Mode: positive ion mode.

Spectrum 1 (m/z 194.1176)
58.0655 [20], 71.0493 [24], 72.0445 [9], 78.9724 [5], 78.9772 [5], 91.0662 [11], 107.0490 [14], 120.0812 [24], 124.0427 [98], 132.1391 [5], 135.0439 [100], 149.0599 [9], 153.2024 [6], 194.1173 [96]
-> The ion is C11H16NO2+. Estimated probability 1.00. RT 153 s.
Peak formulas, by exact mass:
194.1173: C11H16NO2+ (precursor)
149.0599: C9H9O2+ loss of C2H7N
135.0439: C8H7O2+ loss of C3H9N
120.0812: C8H10N+ loss of C3H6O2
107.0490: C7H7O+ loss of C4H9NO
72.0445: C3H6NO+
71.0493: C4H7O+
58.0655: C3H8N+

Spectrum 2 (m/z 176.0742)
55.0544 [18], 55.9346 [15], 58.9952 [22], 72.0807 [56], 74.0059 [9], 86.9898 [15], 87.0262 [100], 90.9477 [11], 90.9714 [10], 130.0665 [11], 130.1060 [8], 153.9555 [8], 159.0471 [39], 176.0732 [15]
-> C7H14NO2S+; most likely C7H13NO2S as [M+H]+. No structure assigned. Class: Carboxylic acids and derivatives. Estimated probability 0.96. RT 158 s.
Peak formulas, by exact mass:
176.0732: C7H14NO2S+ (precursor)
159.0471: C7H11O2S+ loss of NH3
87.0262: C4H7S+ loss of C3H7NO2
86.9898: C3H3OS+ loss of C4H11NO
74.0059: C2H4NS+
72.0807: C4H10N+
58.9952: C2H3S+
55.0544: C4H7+
Possible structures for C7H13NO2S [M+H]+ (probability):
2-propyl-1,3-thiazolidine-4-carboxylic acid, CCCC1NC(C(=O)O)CS1 10%
2-propan-2-yl-1,3-thiazolidine-4-carboxylic acid, CC(C)C1NC(C(=O)O)CS1 7%
not listed 83%

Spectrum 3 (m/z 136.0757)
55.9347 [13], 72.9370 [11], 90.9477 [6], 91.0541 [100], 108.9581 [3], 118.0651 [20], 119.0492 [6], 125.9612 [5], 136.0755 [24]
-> The ion is C8H10NO+. Class: Benzene and substituted derivatives. Estimated probability 1.00. RT 153 s.
Peak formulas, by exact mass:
136.0755: C8H10NO+ (precursor)
119.0492: C8H7O+ loss of NH3
118.0651: C8H8N+ loss of H2O
91.0541: C7H7+ loss of CH3NO

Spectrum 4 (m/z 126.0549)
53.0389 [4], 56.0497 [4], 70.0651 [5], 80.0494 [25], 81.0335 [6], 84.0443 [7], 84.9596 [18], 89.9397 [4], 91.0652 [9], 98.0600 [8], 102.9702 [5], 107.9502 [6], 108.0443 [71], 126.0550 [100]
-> C6H8NO2+; most likely C6H7NO2 as [M+H]+. No structure assigned. Estimated probability 0.91. RT 155 s.
Peak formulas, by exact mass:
126.0550: C6H8NO2+ (precursor)
108.0443: C6H6NO+ loss of H2O
98.0600: C5H8NO+ loss of CO
84.0443: C4H6NO+ loss of C2H2O
81.0335: C5H5O+ loss of CH3NO
80.0494: C5H6N+ loss of CH2O2
70.0651: C4H8N+ loss of C2O2
56.0497: C3H6N+ loss of C3H2O2
53.0389: C4H5+ loss of C2H3NO2
Possible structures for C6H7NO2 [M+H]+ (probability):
4-Aminocatechol, Nc1ccc(O)c(O)c1 13%
3-aminobenzene-1,2-diol, Nc1cccc(O)c1O 3%
4-aminobenzene-1,3-diol, Nc1ccc(O)cc1O 3%
not listed 81%

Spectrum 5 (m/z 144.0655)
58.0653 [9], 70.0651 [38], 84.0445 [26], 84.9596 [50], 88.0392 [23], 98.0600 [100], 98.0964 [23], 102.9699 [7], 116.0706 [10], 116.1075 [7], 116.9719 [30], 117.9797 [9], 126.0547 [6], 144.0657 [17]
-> The ion is C6H10NO3+. Class: Carboxylic acids and derivatives. Estimated probability 0.99. RT 155 s.
Peak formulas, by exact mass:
144.0657: C6H10NO3+ (precursor)
126.0547: C6H8NO2+ loss of H2O
116.0706: C5H10NO2+ loss of CO
98.0600: C5H8NO+ loss of CH2O2
88.0392: C3H6NO2+ loss of C3H4O
84.0445: C4H6NO+ loss of C2H4O2
70.0651: C4H8N+ loss of C2H2O3
58.0653: C3H8N+ loss of C3H2O3

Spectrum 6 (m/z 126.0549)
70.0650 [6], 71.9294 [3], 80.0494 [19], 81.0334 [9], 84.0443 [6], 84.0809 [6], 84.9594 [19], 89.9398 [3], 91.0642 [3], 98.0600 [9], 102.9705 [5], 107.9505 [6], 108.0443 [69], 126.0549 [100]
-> C6H8NO2+; most likely C6H7NO2 as [M+H]+. No structure assigned. Class: Phenols. Estimated probability 0.93. RT 152 s.
Peak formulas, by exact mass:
126.0549: C6H8NO2+ (precursor)
108.0443: C6H6NO+ loss of H2O
98.0600: C5H8NO+ loss of CO
84.0443: C4H6NO+ loss of C2H2O
81.0334: C5H5O+ loss of CH3NO
80.0494: C5H6N+ loss of CH2O2
70.0650: C4H8N+ loss of C2O2
Possible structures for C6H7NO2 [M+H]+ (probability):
4-aminobenzene-1,3-diol, Nc1ccc(O)cc1O 14%
4-Aminocatechol, Nc1ccc(O)c(O)c1 12%
3-aminobenzene-1,2-diol, Nc1cccc(O)c1O 7%
2-aminobenzene-1,3-diol, Nc1c(O)cccc1O 5%
aminohydroquinone, Nc1cc(O)ccc1O 4%
not listed 58%

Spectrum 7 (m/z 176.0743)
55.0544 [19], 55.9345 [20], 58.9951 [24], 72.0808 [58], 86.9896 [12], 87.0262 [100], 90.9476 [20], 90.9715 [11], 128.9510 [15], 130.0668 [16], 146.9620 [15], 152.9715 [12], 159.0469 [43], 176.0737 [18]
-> C7H14NO2S+; most likely C7H13NO2S as [M+H]+. No structure assigned. Class: Carboxylic acids and derivatives. Estimated probability 0.95. RT 154 s.
Peak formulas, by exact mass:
176.0737: C7H14NO2S+ (precursor)
159.0469: C7H11O2S+ loss of NH3
87.0262: C4H7S+ loss of C3H7NO2
86.9896: C3H3OS+ loss of C4H11NO
72.0808: C4H10N+
58.9951: C2H3S+
55.0544: C4H7+
Possible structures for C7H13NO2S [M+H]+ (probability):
2-propyl-1,3-thiazolidine-4-carboxylic acid, CCCC1NC(C(=O)O)CS1 10%
2-propan-2-yl-1,3-thiazolidine-4-carboxylic acid, CC(C)C1NC(C(=O)O)CS1 7%
not listed 83%

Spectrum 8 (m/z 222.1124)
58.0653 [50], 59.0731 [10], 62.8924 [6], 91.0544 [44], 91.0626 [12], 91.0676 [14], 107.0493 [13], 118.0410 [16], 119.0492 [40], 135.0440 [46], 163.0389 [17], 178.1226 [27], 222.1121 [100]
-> The ion is C12H16NO3+. Estimated probability 1.00. RT 156 s.
Peak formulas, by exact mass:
222.1121: C12H16NO3+ (precursor)
178.1226: C11H16NO+ loss of CO2
163.0389: C9H7O3+ loss of C3H9N
135.0440: C8H7O2+ loss of C4H9NO
119.0492: C8H7O+
118.0410: C8H6O+•
107.0493: C7H7O+
91.0544: C7H7+
58.0653: C3H8N+

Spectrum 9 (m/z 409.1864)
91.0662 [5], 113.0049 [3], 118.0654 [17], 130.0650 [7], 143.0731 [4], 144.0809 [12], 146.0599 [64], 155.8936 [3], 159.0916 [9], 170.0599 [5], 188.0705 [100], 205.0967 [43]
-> The ion is C22H25N4O4+. Class: Indoles and derivatives. Estimated probability 0.99. RT 152 s.
Peak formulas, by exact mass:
205.0967: C11H13N2O2+
188.0705: C11H10NO2+
170.0599: C11H8NO+
159.0916: C10H11N2+
146.0599: C9H8NO+
144.0809: C10H10N+
130.0650: C9H8N+
118.0654: C8H8N+
Possible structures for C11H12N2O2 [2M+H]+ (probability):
Tryptophan, NC(Cc1c[nH]c2ccccc12)C(=O)O 30%
not listed 70%

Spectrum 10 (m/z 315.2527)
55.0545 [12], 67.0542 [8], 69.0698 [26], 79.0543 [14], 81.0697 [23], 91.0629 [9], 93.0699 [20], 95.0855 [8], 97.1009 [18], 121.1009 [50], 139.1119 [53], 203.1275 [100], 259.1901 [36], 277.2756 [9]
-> Putatively Dibutyl sebacate (C18H34O4, [M+H]+): CCCCOC(=O)CCCCCCCCC(=O)OCCCC. Class: Lipids and lipid-like molecules / Fatty Acyls. RT 158 s.
Peak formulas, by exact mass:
259.1901: C14H27O4+ from *OC(=O)CCCCCCCCC(=O)OCCCC
203.1275: C10H19O4+
139.1119: C9H15O+
121.1009: C9H13+
97.1009: C7H13+
95.0855: C7H11+
93.0699: C7H9+
81.0697: C6H9+
79.0543: C6H7+
69.0698: C5H9+
67.0542: C5H7+
55.0545: C4H7+

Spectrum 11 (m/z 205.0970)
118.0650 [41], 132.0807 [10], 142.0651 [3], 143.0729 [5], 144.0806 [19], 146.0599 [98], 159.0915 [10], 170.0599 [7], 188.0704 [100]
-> Tryptophan, C11H12N2O2, [M+H]+, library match (level 2). SMILES NC(Cc1c[nH]c2ccccc12)C(=O)O Regioisomers cannot be ruled out by MS2. Belongs to Organoheterocyclic compounds / Indoles and derivatives. RT 155 s.
Peak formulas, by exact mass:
188.0704: C11H10NO2+ loss of NH3
170.0599: C11H8NO+ loss of H2O + NH3
159.0915: C10H11N2+ tryptophan immonium
146.0599: C9H8NO+ loss of C2H5NO
144.0806: C10H10N+ loss of CH3NO2
142.0651: C10H8N+ loss of CH5NO2
132.0807: C9H10N+ from *Cc1c[nH]c2ccccc12
118.0650: C8H8N+ from *c1c[nH]c2ccccc12

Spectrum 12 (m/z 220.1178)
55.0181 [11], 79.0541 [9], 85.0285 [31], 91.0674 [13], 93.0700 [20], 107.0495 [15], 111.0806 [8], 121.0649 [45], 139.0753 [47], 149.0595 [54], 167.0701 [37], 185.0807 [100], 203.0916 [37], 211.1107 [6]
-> C9H18NO5+; most likely C9H14O5 as [M+NH4]+. No structure assigned. Estimated probability 0.99. RT 152 s.
Peak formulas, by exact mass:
203.0916: C9H15O5+ loss of NH3
185.0807: C9H13O4+ loss of H2O + NH3
167.0701: C9H11O3+ loss of 2 H2O + NH3
149.0595: C9H9O2+ loss of H9NO3
139.0753: C8H11O2+ loss of CH7NO3
121.0649: C8H9O+ loss of CH9NO4
111.0806: C7H11O+
107.0495: C7H7O+
93.0700: C7H9+
85.0285: C4H5O2+
79.0541: C6H7+
55.0181: C3H3O+

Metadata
Source: Mus musculus
Mass spectrometer: Q Exactive
This injection: extract: 70% methanol; material: blood serum; genotype: Baat knockout
Study: BAAT knockout mouse metabolome
